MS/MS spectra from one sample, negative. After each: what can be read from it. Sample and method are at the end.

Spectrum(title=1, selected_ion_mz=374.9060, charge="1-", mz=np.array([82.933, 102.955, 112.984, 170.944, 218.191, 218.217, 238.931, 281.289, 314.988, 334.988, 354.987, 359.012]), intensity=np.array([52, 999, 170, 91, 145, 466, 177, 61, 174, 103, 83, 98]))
No confident match or formula. It comes off at 7.5 min. Energy setting: 40.

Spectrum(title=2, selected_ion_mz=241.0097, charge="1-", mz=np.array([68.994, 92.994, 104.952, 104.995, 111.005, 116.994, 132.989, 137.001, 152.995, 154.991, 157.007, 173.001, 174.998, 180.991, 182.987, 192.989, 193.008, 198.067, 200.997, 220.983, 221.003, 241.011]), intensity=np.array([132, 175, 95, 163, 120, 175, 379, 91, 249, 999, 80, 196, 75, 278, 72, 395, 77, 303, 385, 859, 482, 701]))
Ion formula C6H4F7O2-; adduct and structure open. (p = 0.97). It comes off at 6.0 min. Energy setting: 40.

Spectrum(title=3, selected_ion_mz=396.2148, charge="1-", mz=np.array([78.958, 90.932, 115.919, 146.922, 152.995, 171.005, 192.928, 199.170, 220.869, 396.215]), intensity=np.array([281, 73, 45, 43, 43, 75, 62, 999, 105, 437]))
Fragments: 199.170 C12H23O2-, 152.995 C3H6O5P-, 78.958 O3P-. Level 3: LPE 12:0 | C17H36NO7P | [M-H]-. It comes off at 7.5 min. Energy setting: 40.

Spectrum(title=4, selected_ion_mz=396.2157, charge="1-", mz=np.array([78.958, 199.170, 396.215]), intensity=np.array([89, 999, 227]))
lysophosphatidylethanolamine; LPE 12:0; C17H36NO7P; [M-H]-. It comes off at 7.4 min. Energy setting: 40.

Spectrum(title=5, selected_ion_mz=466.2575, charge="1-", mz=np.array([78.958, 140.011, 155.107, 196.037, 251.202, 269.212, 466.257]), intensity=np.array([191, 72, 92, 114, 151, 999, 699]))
Fragment formulas: 269.212 C16H29O3-, 251.202 C16H27O2-, 155.107 C9H15O2-, 78.958 O3P-. Ion formula C21H41NO8P-; adduct and structure open. Class: Glycerophospholipids. (p = 0.99). It comes off at 7.0 min. Energy setting: 40.

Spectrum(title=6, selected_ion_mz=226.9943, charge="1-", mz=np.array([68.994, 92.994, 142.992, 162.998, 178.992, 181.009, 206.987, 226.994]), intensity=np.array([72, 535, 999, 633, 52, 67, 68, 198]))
Ion formula C5H2F7O2-; adduct and structure open. (p = 0.97). It comes off at 5.6 min. Energy setting: 40.

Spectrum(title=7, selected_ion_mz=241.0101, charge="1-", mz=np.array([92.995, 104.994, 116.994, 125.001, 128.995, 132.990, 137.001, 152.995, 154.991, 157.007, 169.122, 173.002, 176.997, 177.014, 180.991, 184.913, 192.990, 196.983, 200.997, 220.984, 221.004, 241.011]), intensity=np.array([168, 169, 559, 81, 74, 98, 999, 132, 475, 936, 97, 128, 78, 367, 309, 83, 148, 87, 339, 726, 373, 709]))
Fragment formulas: 221.004 C6H3F6O2-, 177.014 C5H3F6-, 157.007 C5H2F5-, 116.994 C5F3-. Ion formula C6H4F7O2-; adduct and structure open. (p = 1.00). It comes off at 5.7 min. Energy setting: 40.

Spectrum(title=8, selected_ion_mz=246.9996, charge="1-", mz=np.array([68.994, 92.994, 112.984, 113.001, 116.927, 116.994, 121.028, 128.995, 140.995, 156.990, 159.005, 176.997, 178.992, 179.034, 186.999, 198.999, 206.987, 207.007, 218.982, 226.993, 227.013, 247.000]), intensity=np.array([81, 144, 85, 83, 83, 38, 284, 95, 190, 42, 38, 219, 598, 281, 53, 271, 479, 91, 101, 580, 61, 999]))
Fragments: 226.993 C8HF6O-, 176.997 C7HF4O-. Ion formula C8H2F7O-; adduct and structure open. (p = 0.96). It comes off at 6.0 min. Energy setting: 40.

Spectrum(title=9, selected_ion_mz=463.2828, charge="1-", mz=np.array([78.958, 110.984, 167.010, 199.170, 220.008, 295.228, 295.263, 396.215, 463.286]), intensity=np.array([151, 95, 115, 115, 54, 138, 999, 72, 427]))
Assigned ions: 295.263 C19H35O2-, 295.228 C18H31O3-, 78.958 O3P-. Likely formula C23H45O7P ([M-H]-, ion C23H44O7P-). (p = 0.92). It comes off at 7.6 min. Energy setting: 40.

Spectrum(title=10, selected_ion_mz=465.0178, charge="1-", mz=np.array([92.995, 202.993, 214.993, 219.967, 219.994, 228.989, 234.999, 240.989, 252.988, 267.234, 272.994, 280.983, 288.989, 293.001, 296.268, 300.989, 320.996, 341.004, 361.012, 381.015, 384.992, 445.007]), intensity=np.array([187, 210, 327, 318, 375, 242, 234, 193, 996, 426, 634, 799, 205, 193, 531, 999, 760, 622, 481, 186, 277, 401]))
Unassigned. It comes off at 6.2 min. Energy setting: 40.

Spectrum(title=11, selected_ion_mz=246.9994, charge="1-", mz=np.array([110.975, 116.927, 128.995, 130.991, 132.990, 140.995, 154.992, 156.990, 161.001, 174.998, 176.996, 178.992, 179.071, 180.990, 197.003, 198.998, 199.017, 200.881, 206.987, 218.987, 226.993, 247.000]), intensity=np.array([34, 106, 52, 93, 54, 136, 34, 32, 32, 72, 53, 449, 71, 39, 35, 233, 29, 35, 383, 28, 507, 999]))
Ion formula C8H2F7O-; adduct and structure open. (p = 0.95). It comes off at 6.4 min. Energy setting: 40.

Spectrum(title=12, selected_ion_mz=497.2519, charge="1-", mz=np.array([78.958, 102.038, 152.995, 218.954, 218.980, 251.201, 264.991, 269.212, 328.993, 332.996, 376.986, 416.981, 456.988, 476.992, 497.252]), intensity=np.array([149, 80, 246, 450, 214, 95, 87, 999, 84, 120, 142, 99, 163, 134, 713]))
Ion formula C22H42O10P-; adduct and structure open. Class: Glycerophospholipids. (p = 0.95). It comes off at 7.2 min. Energy setting: 40.

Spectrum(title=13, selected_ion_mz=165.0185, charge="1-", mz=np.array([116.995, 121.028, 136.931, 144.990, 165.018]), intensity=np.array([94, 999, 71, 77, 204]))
Likely formula C8H6O4 ([M-H]-, ion C8H5O4-). (p = 0.90). It comes off at 5.4 min. Energy setting: 40.
Chance of each structure for C8H6O4 [M-H]-: Terephthalic acid, O=C(O)c1ccc(C(=O)O)cc1 0.27; other 0.73

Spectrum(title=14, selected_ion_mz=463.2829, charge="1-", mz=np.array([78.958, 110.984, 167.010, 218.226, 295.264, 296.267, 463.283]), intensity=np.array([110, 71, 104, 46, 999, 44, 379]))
Likely formula C23H45O7P ([M-H]-, ion C23H44O7P-). (p = 0.94). It comes off at 7.3 min. Energy setting: 40.

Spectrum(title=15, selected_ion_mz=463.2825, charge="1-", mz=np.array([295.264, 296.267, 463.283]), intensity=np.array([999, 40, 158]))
Likely formula C23H45O7P ([M-H]-, ion C23H44O7P-). Class: Glycerophospholipids. (p = 0.92). It comes off at 6.4 min. Energy setting: 40.

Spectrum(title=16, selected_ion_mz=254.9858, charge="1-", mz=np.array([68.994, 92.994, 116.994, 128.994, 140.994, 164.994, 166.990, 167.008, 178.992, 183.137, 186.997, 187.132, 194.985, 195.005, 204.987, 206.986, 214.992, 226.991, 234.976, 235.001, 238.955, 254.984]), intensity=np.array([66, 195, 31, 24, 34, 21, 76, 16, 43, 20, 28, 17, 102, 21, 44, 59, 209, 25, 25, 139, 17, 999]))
Unassigned. It comes off at 6.3 min. Energy setting: 40.

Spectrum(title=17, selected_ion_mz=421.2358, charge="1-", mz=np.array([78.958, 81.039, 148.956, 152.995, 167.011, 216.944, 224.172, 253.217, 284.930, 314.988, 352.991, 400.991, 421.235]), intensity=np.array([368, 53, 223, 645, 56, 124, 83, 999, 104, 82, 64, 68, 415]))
Likely formula C20H39O7P ([M-H]-, ion C20H38O7P-). (p = 0.92). It comes off at 7.6 min. Energy setting: 40.
Chance of each structure for C20H39O7P [M-H]-: CCCCCCC=CCCCCCCCC(=O)OCC(O)COP(=O)(O)OC (in silico) 0.17; CCCCCCC=CCCCCCCCC(=O)OC(CO)COP(=O)(O)OC (in silico) 0.04; other 0.79

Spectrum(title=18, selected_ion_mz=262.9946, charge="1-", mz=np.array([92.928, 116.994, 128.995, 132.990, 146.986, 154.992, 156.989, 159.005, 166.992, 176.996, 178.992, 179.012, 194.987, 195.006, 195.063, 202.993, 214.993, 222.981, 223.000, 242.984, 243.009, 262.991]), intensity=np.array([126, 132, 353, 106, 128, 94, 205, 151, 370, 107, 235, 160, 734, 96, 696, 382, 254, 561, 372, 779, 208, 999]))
Ion formula C8H2F7O2-; adduct and structure open. (p = 0.91). It comes off at 5.9 min. Energy setting: 40.

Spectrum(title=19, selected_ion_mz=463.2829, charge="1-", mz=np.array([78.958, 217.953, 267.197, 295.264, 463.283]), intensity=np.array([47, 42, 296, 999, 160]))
Fragment formulas: 295.264 C19H35O2-, 267.197 C16H27O3-. Likely formula C23H45O7P ([M-H]-, ion C23H44O7P-). Class: Glycerophospholipids. (p = 0.91). It comes off at 6.8 min. Energy setting: 40.

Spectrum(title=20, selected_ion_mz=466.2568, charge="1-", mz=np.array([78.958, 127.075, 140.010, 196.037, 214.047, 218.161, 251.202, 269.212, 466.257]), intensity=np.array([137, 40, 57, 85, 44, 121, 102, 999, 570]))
Ion formula C21H41NO8P-; adduct and structure open. (p = 0.99). It comes off at 7.2 min. Energy setting: 40.

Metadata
Organism: Edwardsiella tarda
Mass spectrometer: Agilent 6470A
Preparation in this study: Cells grown in M9 with or without Arg for 5 h, quenched in cold methanol, extracted with methanol, dried, redissolved in 80% methanol; Vanquish UHPLC with C18 column, Orbitrap MS, Compound Discoverer.
Sample: medium: M9 minimal medium; time: 5 h; treatment: exogenous L-arginine; strain: ATCC 15947; material: Bacterial cells
Study: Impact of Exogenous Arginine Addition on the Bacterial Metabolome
